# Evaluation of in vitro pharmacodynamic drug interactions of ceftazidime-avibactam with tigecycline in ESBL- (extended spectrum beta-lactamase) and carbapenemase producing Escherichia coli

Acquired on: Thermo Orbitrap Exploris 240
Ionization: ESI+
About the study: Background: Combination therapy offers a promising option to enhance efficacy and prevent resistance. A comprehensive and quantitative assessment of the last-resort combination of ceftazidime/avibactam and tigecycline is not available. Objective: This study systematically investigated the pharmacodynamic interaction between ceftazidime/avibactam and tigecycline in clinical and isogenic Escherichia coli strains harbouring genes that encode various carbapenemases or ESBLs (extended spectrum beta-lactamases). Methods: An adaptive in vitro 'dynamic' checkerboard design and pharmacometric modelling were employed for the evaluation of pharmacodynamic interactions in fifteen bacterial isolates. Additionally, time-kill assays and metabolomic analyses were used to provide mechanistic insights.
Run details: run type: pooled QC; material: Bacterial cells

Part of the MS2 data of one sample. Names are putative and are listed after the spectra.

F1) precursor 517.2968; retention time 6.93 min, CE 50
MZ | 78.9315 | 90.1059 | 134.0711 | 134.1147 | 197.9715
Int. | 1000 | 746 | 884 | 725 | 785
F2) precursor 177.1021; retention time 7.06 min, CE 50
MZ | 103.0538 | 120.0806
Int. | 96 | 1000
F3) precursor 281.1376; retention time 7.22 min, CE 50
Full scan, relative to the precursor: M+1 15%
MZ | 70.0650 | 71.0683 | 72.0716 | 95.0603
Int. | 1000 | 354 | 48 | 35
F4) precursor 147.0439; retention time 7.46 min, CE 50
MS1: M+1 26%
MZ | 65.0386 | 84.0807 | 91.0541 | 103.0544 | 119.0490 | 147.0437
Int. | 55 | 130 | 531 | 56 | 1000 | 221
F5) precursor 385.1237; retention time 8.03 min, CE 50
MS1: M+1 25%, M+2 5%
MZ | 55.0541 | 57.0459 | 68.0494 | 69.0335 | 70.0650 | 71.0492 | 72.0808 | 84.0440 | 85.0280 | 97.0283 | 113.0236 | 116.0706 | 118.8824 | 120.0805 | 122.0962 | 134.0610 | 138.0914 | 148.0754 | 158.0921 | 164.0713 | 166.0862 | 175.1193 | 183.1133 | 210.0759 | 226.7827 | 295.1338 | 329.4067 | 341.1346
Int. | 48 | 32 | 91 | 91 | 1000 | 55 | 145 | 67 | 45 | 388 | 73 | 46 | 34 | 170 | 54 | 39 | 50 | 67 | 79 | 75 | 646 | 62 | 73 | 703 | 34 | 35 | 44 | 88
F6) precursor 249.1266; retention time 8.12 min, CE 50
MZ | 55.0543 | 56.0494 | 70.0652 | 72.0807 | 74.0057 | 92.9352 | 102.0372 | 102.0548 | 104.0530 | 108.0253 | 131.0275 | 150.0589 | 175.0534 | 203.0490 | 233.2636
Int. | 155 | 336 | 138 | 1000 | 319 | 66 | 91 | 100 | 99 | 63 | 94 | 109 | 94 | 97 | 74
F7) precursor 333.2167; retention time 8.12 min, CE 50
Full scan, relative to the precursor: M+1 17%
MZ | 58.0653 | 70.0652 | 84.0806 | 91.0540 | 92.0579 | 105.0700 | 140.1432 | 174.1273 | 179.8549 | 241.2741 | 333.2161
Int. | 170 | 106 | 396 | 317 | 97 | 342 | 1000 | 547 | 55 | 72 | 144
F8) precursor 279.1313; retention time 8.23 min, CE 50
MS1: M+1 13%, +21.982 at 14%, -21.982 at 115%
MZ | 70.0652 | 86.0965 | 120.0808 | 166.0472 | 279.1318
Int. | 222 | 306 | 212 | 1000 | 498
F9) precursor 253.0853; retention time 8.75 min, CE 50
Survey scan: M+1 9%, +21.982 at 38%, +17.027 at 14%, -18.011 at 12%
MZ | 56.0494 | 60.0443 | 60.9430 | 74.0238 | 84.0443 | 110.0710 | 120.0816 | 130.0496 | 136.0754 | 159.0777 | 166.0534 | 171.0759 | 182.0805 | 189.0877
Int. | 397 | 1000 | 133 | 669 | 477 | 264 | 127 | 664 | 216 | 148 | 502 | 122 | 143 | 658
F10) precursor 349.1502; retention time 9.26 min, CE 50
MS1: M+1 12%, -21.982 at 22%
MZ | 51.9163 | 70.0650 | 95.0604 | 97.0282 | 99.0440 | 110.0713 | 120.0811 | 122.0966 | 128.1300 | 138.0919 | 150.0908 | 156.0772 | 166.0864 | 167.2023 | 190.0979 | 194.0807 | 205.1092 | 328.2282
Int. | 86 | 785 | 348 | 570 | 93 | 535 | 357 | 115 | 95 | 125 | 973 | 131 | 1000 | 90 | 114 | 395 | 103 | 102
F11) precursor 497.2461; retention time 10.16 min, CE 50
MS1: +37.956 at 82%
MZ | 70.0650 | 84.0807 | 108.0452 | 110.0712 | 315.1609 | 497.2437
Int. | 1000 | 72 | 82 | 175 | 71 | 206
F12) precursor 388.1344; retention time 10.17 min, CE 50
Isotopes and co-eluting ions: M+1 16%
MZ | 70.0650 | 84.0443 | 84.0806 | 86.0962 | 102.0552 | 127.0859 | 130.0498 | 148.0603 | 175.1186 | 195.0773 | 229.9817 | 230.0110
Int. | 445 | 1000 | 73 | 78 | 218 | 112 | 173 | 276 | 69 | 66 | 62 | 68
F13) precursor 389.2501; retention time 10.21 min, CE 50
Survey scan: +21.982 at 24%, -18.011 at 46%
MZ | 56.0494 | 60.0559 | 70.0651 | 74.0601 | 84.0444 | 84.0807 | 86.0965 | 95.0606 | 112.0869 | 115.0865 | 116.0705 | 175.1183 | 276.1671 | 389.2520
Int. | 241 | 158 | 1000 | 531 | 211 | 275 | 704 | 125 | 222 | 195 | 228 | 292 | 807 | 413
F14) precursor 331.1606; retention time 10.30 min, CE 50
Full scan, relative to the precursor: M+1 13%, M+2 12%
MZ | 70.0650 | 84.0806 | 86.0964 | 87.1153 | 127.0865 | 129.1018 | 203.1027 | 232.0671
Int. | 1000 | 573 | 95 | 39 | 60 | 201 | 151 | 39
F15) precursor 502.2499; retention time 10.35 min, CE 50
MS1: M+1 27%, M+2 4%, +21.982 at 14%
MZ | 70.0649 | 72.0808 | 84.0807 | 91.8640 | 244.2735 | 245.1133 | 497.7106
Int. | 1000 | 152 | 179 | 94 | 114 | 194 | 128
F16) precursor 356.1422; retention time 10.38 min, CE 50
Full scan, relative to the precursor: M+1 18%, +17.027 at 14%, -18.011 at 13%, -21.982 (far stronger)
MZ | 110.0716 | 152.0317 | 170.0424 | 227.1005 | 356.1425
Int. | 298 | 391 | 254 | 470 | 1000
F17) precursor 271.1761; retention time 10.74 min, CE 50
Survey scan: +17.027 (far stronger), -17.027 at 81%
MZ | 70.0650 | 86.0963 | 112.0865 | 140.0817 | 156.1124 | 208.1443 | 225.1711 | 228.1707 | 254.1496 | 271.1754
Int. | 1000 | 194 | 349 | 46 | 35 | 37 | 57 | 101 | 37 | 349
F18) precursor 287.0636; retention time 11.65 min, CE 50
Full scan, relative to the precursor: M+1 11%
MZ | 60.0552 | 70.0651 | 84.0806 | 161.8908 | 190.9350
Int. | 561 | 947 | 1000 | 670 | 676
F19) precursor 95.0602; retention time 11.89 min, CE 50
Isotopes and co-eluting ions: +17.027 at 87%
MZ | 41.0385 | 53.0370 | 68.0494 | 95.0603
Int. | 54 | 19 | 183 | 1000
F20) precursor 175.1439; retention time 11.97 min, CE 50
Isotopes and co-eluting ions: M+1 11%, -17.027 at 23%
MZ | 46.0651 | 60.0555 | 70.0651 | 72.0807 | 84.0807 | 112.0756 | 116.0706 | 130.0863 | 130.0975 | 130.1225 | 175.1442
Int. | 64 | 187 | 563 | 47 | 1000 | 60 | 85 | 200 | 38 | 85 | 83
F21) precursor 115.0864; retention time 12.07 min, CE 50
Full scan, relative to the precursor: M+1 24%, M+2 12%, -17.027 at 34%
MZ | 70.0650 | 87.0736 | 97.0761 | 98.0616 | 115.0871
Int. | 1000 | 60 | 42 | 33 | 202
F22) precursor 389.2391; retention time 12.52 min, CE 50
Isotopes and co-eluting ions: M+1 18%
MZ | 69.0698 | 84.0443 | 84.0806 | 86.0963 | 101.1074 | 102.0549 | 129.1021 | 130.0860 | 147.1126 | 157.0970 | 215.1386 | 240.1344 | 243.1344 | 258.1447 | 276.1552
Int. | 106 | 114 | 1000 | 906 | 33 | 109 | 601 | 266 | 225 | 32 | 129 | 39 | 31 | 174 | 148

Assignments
F1 (517.2968): Not annotated.
F2 (177.1021): Composition C10H13N2O+; not identified further. Possibly formed in the source.
Fragment ions: m/z 103.0538 C8H7+ loss of C2H6N2O; m/z 120.0806 C8H10N+ loss of C2H3NO
F3 (281.1376): Unassigned.
F4 (147.0439): Unassigned.
F5 (385.1237): Formula only (level 4): C16H20N2O9, [M+H]+.
Fragment ions: m/z 55.0541 C4H7+; m/z 68.0494 C4H6N+; m/z 69.0335 C4H5O+; m/z 70.0650 C4H8N+; m/z 71.0492 C4H7O+; m/z 72.0808 C4H10N+; m/z 84.0440 C4H6NO+; m/z 85.0280 C4H5O2+; m/z 97.0283 C5H5O2+; m/z 113.0236 C5H5O3+; m/z 116.0706 C5H10NO2+; m/z 120.0805 C8H10N+; m/z 122.0962 C8H12N+; m/z 138.0914 C8H12NO+; m/z 148.0754 C9H10NO+; m/z 164.0713 C9H10NO2+; m/z 166.0862 C9H12NO2+; m/z 183.1133 C9H15N2O2+; m/z 210.0759 C10H12NO4+ loss of C6H9NO5; m/z 341.1346 C15H21N2O7+ loss of CO2
F6 (249.1266): C10H21N2O3S+; most likely C10H20N2O3S as [M+H]+. No structure assigned. Likely class: Carboxylic acids and derivatives. Estimated probability 0.92.
Fragment ions: m/z 55.0543 C4H7+ loss of C6H14N2O3S; m/z 56.0494 C3H6N+ loss of C7H15NO3S; m/z 70.0652 C4H8N+ loss of C6H13NO3S; m/z 72.0807 C4H10N+ loss of C6H11NO3S; m/z 74.0057 C2H4NS+ loss of C8H17NO3; m/z 102.0372 C4H8NS+ loss of C6H13NO3; m/z 102.0548 C4H8NO2+ loss of C6H13NOS; m/z 104.0530 C4H10NS+ loss of C6H11NO3; m/z 131.0275 C4H7N2OS+ loss of C6H14O2; m/z 150.0589 C5H12NO2S+ loss of C5H9NO; m/z 175.0534 C6H11N2O2S+ loss of C4H10O
F7 (333.2167): C19H29N2O3+; most likely C19H28N2O3 as [M+H]+. No structure assigned.
Fragment ions: m/z 58.0653 C3H8N+; m/z 70.0652 C4H8N+; m/z 84.0806 C5H10N+; m/z 91.0540 C7H7+; m/z 105.0700 C8H9+; m/z 140.1432 C9H18N+ loss of C10H11NO3; m/z 174.1273 C12H16N+ loss of C7H13NO3; m/z 333.2161 C19H29N2O3+ (precursor)
Chance of each structure for C19H28N2O3 [M+H]+: 10% CCCCCN1CCCC1C(=O)NC(Cc1ccccc1)C(=O)O; 90% none of these
F8 (279.1313): Composition C12H20N2NaO4+; not identified further. This ion alone may not settle the call.
Fragment ions: m/z 70.0652 C4H8N+; m/z 86.0965 C5H12N+ loss of C7H8NNaO4; m/z 120.0808 C8H10N+ loss of C4H10NNaO4; m/z 166.0472 C6H9NNaO3+ loss of C6H11NO; m/z 279.1318 C12H20N2NaO4+ (precursor)
F9 (253.0853): C8H17N2O5S+; most likely C8H16N2O5S as [M+H]+. No structure assigned. Likely class: Carboxylic acids and derivatives.
Fragment ions: m/z 56.0494 C3H6N+ loss of C5H11NO5S; m/z 60.0443 C2H6NO+ loss of C6H11NO4S; m/z 74.0238 C2H4NO2+ loss of C6H13NO3S; m/z 84.0443 C4H6NO+ loss of C4H11NO4S; m/z 120.0816 C8H10N+ loss of H7NO5S; m/z 130.0496 C5H8NO3+ loss of C3H9NO2S; m/z 136.0754 C8H10NO+ loss of H7NO4S; m/z 166.0534 C5H12NO3S+ loss of C3H5NO2; m/z 171.0759 C7H11N2O3+ loss of CH6O2S; m/z 189.0877 C7H13N2O4+ loss of CH4OS
Chance of each structure for C8H16N2O5S [M+H]+: 16% CS(=O)CCC(NC(=O)C(N)CO)C(=O)O (in silico); 84% none of these
F10 (349.1502): Tentative composition C16H21N4O5+. Likely class: Carboxylic acids and derivatives. Estimated probability 0.86.
Fragment ions: m/z 70.0650 C4H8N+; m/z 95.0604 C5H7N2+; m/z 97.0282 C5H5O2+; m/z 99.0440 C5H7O2+; m/z 110.0713 C5H8N3+; m/z 120.0811 C8H10N+; m/z 122.0966 C8H12N+; m/z 138.0919 C8H12NO+; m/z 150.0908 C9H12NO+ loss of C7H9N3O4; m/z 156.0772 C6H10N3O2+ loss of C10H11NO3; m/z 166.0864 C9H12NO2+ loss of C7H9N3O3; m/z 190.0979 C10H12N3O+ loss of C6H9NO4; m/z 194.0807 C10H12NO3+ loss of C6H9N3O2; m/z 205.1092 C12H15NO2+•
F11 (497.2461): No confident match or formula.
F12 (388.1344): Tentative composition C15H22N3O9+.
Fragment ions: m/z 70.0650 C4H8N+; m/z 84.0443 C4H6NO+; m/z 84.0806 C5H10N+; m/z 86.0962 C5H12N+; m/z 102.0552 C4H8NO2+; m/z 127.0859 C6H11N2O+; m/z 130.0498 C5H8NO3+; m/z 148.0603 C5H10NO4+
Chance of each structure: 30% H-Glu-Glu-Glu-OH, NC(CCC(=O)O)C(=O)NC(CCC(=O)O)C(=O)NC(CCC(=O)O)C(=O)O as [M+H-H2O]+; 6% O=C(O)CCC(NC(=O)C(CCC(=O)O)NC(=O)C1CCC(=O)N1)C(=O)O as [M+H]+ (in silico); 64% none of these
F13 (389.2501): C16H33N6O5+; most likely C16H32N6O5 as [M+H]+. No structure assigned. Likely class: Polypeptides. Estimated probability 0.99.
Fragment ions: m/z 56.0494 C3H6N+; m/z 70.0651 C4H8N+; m/z 74.0601 C3H8NO+; m/z 84.0444 C4H6NO+; m/z 84.0807 C5H10N+; m/z 86.0965 C5H12N+; m/z 95.0606 C5H7N2+; m/z 112.0869 C5H10N3+; m/z 115.0865 C5H11N2O+; m/z 116.0705 C5H10NO2+; m/z 175.1183 C6H15N4O2+; m/z 276.1671 C10H22N5O4+ loss of C6H11NO; m/z 389.2520 C16H33N6O5+ (precursor)
F14 (331.1606): C13H23N4O6+; most likely C13H22N4O6 as [M+H]+. No structure assigned. Likely class: Polypeptides.
Fragment ions: m/z 70.0650 C4H8N+; m/z 84.0806 C5H10N+; m/z 86.0964 C5H12N+; m/z 127.0865 C6H11N2O+; m/z 129.1018 C6H13N2O+; m/z 203.1027 C8H15N2O4+ loss of C5H8N2O2
F15 (502.2499): C21H36N5O9+; most likely C21H35N5O9 as [M+H]+. No structure assigned. Estimated probability 0.97.
Fragment ions: m/z 70.0649 C4H8N+; m/z 72.0808 C4H10N+; m/z 84.0807 C5H10N+; m/z 245.1133 C10H17N2O5+
F16 (356.1422): C13H23N3NaO7+; most likely C13H23N3O7 as [M+Na]+. No structure assigned.
Fragment ions: m/z 110.0716 C5H8N3+; m/z 152.0317 C5H7NNaO3+; m/z 170.0424 C5H9NNaO4+ loss of C8H14N2O3; m/z 227.1005 C8H16N2NaO4+ loss of C5H7NO3; m/z 356.1425 C13H23N3NaO7+ (precursor)
F17 (271.1761): C12H23N4O3+; most likely C12H22N4O3 as [M+H]+. No structure assigned.
Fragment ions: m/z 70.0650 C4H8N+; m/z 86.0963 C5H12N+ loss of C7H11N3O3; m/z 112.0865 C5H10N3+ loss of C7H13NO3; m/z 140.0817 C6H10N3O+ loss of C6H13NO2; m/z 225.1711 C11H21N4O+ loss of CH2O2; m/z 228.1707 C11H22N3O2+ loss of HNCO; m/z 271.1754 C12H23N4O3+ (precursor)
F18 (287.0636): C9H16KN2O6+; most likely C9H16N2O6 as [M+K]+. No structure assigned. Likely class: Carboxylic acids and derivatives. This ion alone may not settle the call. Estimated probability 0.93.
Fragment ions: m/z 70.0651 C4H8N+; m/z 84.0806 C5H10N+
F19 (95.0602): C5H7N2+; most likely C5H6N2 as [M+H]+. No structure assigned. Estimated probability 0.97.
Fragment ions: m/z 41.0385 C3H5+ loss of C2H2N2; m/z 68.0494 C4H6N+ loss of HCN; m/z 95.0603 C5H7N2+ (precursor)
Chance of each structure for C5H6N2 [M+H]+: 38% 2-methylpyrazine, Cc1cnccn1; 5% 1-Vinylimidazole, C=Cn1ccnc1; 57% none of these
F20 (175.1439): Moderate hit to N6,N6-Dimethyllysine, CN(C)CCCCC(N)C(=O)O; C8H18N2O2 as [M+H]+. The formula is firmer than the structure.
Fragment ions: m/z 46.0651 C2H8N+ loss of C6H11NO2; m/z 84.0807 C5H10N+ loss of C3H9NO2; m/z 130.0863 C6H12NO2+ loss of C2H7N; m/z 130.1225 C7H16NO+ loss of CH3NO; m/z 175.1442 C8H19N2O2+ (precursor)
F21 (115.0864): Unassigned.
F22 (389.2391): C17H33N4O6+; most likely C17H32N4O6 as [M+H]+. No structure assigned. Estimated probability 0.95.
Fragment ions: m/z 69.0698 C5H9+; m/z 84.0443 C4H6NO+; m/z 84.0806 C5H10N+; m/z 86.0963 C5H12N+; m/z 102.0549 C4H8NO2+; m/z 129.1021 C6H13N2O+; m/z 130.0860 C6H12NO2+; m/z 147.1126 C6H15N2O2+; m/z 215.1386 C10H19N2O3+ loss of C7H14N2O3; m/z 258.1447 C11H20N3O4+ loss of C6H13NO2; m/z 276.1552 C11H22N3O5+ loss of C6H11NO
Chance of each structure for C17H32N4O6 [M+H]+: 30% Lys-Ile-Glu, CCC(C)C(NC(=O)C(N)CCCCN)C(=O)NC(CCC(=O)O)C(=O)O; 11% Lys-Leu-Glu, CC(C)CC(NC(=O)C(N)CCCCN)C(=O)NC(CCC(=O)O)C(=O)O; 59% none of these
